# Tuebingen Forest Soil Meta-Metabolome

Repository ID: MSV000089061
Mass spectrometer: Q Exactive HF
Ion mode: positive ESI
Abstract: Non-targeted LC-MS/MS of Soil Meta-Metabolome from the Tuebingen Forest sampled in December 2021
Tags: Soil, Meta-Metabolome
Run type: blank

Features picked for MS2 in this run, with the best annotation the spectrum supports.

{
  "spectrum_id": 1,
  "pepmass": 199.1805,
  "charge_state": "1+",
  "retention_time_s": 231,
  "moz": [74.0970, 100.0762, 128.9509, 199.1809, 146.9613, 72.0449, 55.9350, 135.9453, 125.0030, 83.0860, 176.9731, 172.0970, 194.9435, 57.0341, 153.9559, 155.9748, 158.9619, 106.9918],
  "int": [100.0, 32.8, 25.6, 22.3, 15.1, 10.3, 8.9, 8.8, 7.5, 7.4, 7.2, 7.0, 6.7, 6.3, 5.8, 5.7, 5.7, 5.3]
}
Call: C11H23N2O+; most likely C11H22N2O as [M+H]+. No structure assigned. Likely class: Organic carbonic acids and derivatives. Confidence 0.95.
Assigned peaks: 199.1809 C11H23N2O+ (precursor) | 100.0762 C5H10NO+ (C6H13N lost) | 83.0860 C6H11+ | 74.0970 C4H12N+ | 72.0449 C3H6NO+ | 57.0341 C3H5O+
Possible structures for C11H22N2O [M+H]+ (probability): 3-cyclohexyl-1,1-diethylurea, CCN(CC)C(=O)NC1CCCCC1, p=0.45 | other, p=0.55

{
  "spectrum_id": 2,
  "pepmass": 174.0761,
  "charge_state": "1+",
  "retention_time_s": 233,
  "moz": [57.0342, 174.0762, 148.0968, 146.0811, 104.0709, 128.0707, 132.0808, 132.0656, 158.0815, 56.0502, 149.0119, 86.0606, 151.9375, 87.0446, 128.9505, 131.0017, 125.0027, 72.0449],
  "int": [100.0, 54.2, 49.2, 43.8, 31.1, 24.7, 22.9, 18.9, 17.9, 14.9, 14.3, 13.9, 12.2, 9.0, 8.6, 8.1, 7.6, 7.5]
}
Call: Ion formula C7H12NO4+; adduct and structure open. Confidence 0.98.
Assigned peaks: 174.0762 C7H12NO4+ (precursor) | 146.0811 C6H12NO3+ (CO lost) | 132.0656 C5H10NO3+ (C2H2O lost) | 128.0707 C6H10NO2+ (CH2O2 lost) | 104.0709 C4H10NO2+ (C3H2O2 lost) | 87.0446 C4H7O2+ (C3H5NO2 lost) | 86.0606 C4H8NO+ (C3H4O3 lost) | 72.0449 C3H6NO+ | 57.0342 C3H5O+ | 56.0502 C3H6N+

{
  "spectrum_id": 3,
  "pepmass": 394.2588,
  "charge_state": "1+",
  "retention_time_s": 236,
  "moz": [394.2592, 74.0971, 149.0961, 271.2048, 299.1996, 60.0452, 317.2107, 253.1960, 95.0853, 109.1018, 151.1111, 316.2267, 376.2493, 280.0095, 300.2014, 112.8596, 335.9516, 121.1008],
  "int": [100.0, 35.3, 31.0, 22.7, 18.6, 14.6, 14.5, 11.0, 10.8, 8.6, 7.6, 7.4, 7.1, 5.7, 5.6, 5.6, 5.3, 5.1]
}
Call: Ion formula C22H36NO5+; adduct and structure open. Confidence 0.93.
Assigned peaks: 394.2592 C22H36NO5+ (precursor) | 376.2493 C22H34NO4+ (H2O lost) | 253.1960 C19H25+ | 149.0961 C10H13O+ | 121.1008 C9H13+ | 109.1018 C8H13+ | 95.0853 C7H11+ | 74.0971 C4H12N+ | 60.0452 C2H6NO+

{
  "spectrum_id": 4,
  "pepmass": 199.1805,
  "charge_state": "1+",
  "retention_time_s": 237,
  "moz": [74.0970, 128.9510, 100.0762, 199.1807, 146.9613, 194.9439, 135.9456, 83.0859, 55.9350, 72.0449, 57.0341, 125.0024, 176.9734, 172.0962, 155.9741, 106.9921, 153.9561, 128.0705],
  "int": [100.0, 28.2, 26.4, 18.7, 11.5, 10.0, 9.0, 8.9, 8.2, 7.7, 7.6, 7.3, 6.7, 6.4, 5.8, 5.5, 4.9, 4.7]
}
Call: C11H23N2O+; most likely C11H22N2O as [M+H]+. No structure assigned. Likely class: Organic carbonic acids and derivatives. Confidence 0.95.
Assigned peaks: 199.1807 C11H23N2O+ (precursor) | 100.0762 C5H10NO+ (C6H13N lost) | 83.0859 C6H11+ | 74.0970 C4H12N+ | 72.0449 C3H6NO+ | 57.0341 C3H5O+
Possible structures for C11H22N2O [M+H]+ (probability): 3-cyclohexyl-1,1-diethylurea, CCN(CC)C(=O)NC1CCCCC1, p=0.45 | other, p=0.55

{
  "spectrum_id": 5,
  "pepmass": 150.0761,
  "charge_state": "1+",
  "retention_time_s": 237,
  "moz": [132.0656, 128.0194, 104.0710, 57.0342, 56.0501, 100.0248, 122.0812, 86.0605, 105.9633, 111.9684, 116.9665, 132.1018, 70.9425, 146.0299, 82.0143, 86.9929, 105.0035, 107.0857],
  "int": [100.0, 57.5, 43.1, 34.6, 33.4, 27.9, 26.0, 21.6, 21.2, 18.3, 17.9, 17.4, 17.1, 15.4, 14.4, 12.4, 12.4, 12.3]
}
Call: C5H12NO4+; most likely C5H11NO4 as [M+H]+. No structure assigned. Confidence 0.94.
Assigned peaks: 132.0656 C5H10NO3+ (H2O lost) | 122.0812 C4H12NO3+ (CO lost) | 104.0710 C4H10NO2+ (CH2O2 lost) | 86.0605 C4H8NO+ (CH2O2 + H2O lost) | 57.0342 C3H5O+ (C2H7NO3 lost) | 56.0501 C3H6N+ (C2H6O4 lost)

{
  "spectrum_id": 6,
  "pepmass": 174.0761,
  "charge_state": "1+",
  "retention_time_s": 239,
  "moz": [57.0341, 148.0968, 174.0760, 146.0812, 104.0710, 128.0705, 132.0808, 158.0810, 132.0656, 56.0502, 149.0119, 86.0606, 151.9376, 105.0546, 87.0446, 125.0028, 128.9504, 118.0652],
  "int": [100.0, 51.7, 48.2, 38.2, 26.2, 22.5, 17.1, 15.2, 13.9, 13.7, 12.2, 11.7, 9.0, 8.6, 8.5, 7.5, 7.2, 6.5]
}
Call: Ion formula C7H12NO4+; adduct and structure open. Confidence 0.98.
Assigned peaks: 174.0760 C7H12NO4+ (precursor) | 146.0812 C6H12NO3+ (CO lost) | 132.0656 C5H10NO3+ (C2H2O lost) | 128.0705 C6H10NO2+ (CH2O2 lost) | 105.0546 C4H9O3+ (C3H3NO lost) | 104.0710 C4H10NO2+ (C3H2O2 lost) | 87.0446 C4H7O2+ (C3H5NO2 lost) | 86.0606 C4H8NO+ (C3H4O3 lost) | 57.0341 C3H5O+ | 56.0502 C3H6N+

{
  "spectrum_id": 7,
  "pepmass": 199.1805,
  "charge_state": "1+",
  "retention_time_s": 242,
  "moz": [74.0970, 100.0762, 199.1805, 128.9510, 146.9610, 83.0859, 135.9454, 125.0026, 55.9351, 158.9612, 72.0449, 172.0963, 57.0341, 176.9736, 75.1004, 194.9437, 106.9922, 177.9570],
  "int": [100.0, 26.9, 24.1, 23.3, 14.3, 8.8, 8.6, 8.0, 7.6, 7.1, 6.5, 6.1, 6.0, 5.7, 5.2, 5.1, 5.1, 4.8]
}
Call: C11H23N2O+; most likely C11H22N2O as [M+H]+. No structure assigned. Likely class: Organic carbonic acids and derivatives. Confidence 0.95.
Assigned peaks: 199.1805 C11H23N2O+ (precursor) | 100.0762 C5H10NO+ (C6H13N lost) | 83.0859 C6H11+ | 74.0970 C4H12N+ | 72.0449 C3H6NO+ | 57.0341 C3H5O+
Possible structures for C11H22N2O [M+H]+ (probability): 3-cyclohexyl-1,1-diethylurea, CCN(CC)C(=O)NC1CCCCC1, p=0.45 | other, p=0.55

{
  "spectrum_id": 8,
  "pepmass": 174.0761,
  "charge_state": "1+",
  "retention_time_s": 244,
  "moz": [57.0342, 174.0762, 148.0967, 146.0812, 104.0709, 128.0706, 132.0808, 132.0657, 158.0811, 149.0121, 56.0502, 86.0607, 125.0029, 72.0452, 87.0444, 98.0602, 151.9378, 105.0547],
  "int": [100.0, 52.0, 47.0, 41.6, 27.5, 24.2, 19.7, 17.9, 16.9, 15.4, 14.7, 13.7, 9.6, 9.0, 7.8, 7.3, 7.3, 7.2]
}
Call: Ion formula C7H12NO4+; adduct and structure open. Confidence 0.98.
Assigned peaks: 174.0762 C7H12NO4+ (precursor) | 146.0812 C6H12NO3+ (CO lost) | 132.0657 C5H10NO3+ (C2H2O lost) | 128.0706 C6H10NO2+ (CH2O2 lost) | 105.0547 C4H9O3+ (C3H3NO lost) | 104.0709 C4H10NO2+ (C3H2O2 lost) | 98.0602 C5H8NO+ (C2H4O3 lost) | 87.0444 C4H7O2+ (C3H5NO2 lost) | 86.0607 C4H8NO+ (C3H4O3 lost) | 72.0452 C3H6NO+ | 57.0342 C3H5O+ | 56.0502 C3H6N+

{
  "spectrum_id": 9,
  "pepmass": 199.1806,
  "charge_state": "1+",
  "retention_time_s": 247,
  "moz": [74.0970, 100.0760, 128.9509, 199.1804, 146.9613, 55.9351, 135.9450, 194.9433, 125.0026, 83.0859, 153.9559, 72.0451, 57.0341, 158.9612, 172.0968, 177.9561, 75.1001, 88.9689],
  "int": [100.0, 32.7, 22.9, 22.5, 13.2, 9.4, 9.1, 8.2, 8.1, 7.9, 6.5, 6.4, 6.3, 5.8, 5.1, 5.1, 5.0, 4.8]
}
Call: C11H23N2O+; most likely C11H22N2O as [M+H]+. No structure assigned. Likely class: Organic carbonic acids and derivatives. Confidence 0.95.
Assigned peaks: 199.1804 C11H23N2O+ (precursor) | 100.0760 C5H10NO+ (C6H13N lost) | 83.0859 C6H11+ | 74.0970 C4H12N+ | 72.0451 C3H6NO+ | 57.0341 C3H5O+
Possible structures for C11H22N2O [M+H]+ (probability): 3-cyclohexyl-1,1-diethylurea, CCN(CC)C(=O)NC1CCCCC1, p=0.45 | other, p=0.55

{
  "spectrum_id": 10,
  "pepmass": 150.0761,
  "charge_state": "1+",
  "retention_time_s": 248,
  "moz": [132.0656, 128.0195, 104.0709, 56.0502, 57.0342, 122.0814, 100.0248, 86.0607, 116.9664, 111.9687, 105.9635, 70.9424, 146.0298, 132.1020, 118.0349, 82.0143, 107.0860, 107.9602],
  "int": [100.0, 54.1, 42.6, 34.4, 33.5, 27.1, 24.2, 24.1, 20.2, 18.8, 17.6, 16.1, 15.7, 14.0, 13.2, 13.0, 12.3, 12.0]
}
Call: C5H12NO4+; most likely C5H11NO4 as [M+H]+. No structure assigned. Confidence 0.94.
Assigned peaks: 132.0656 C5H10NO3+ (H2O lost) | 122.0814 C4H12NO3+ (CO lost) | 104.0709 C4H10NO2+ (CH2O2 lost) | 86.0607 C4H8NO+ (CH2O2 + H2O lost) | 57.0342 C3H5O+ (C2H7NO3 lost) | 56.0502 C3H6N+ (C2H6O4 lost)

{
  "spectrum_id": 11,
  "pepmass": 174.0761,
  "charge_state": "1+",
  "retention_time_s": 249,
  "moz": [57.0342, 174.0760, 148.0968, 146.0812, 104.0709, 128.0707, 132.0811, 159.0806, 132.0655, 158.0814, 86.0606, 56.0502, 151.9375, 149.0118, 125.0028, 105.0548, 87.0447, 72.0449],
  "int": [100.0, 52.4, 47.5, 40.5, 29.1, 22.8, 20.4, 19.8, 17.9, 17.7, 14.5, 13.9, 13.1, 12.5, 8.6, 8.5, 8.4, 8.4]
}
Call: Ion formula C7H12NO4+; adduct and structure open. Confidence 0.98.
Assigned peaks: 174.0760 C7H12NO4+ (precursor) | 146.0812 C6H12NO3+ (CO lost) | 132.0655 C5H10NO3+ (C2H2O lost) | 128.0707 C6H10NO2+ (CH2O2 lost) | 105.0548 C4H9O3+ (C3H3NO lost) | 104.0709 C4H10NO2+ (C3H2O2 lost) | 87.0447 C4H7O2+ (C3H5NO2 lost) | 86.0606 C4H8NO+ (C3H4O3 lost) | 72.0449 C3H6NO+ | 57.0342 C3H5O+ | 56.0502 C3H6N+

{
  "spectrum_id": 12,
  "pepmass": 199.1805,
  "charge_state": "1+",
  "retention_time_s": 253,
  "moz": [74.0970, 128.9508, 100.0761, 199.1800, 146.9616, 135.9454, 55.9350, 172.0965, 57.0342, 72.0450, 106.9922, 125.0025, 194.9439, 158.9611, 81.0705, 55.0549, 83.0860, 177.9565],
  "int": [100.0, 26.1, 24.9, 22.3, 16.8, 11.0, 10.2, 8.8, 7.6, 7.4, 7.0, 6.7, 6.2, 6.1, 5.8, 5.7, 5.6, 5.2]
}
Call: C11H23N2O+; most likely C11H22N2O as [M+H]+. No structure assigned. Likely class: Organic carbonic acids and derivatives. Confidence 0.95.
Assigned peaks: 199.1800 C11H23N2O+ (precursor) | 100.0761 C5H10NO+ (C6H13N lost) | 83.0860 C6H11+ | 81.0705 C6H9+ | 74.0970 C4H12N+ | 72.0450 C3H6NO+ | 57.0342 C3H5O+ | 55.0549 C4H7+
Possible structures for C11H22N2O [M+H]+ (probability): 3-cyclohexyl-1,1-diethylurea, CCN(CC)C(=O)NC1CCCCC1, p=0.45 | other, p=0.55
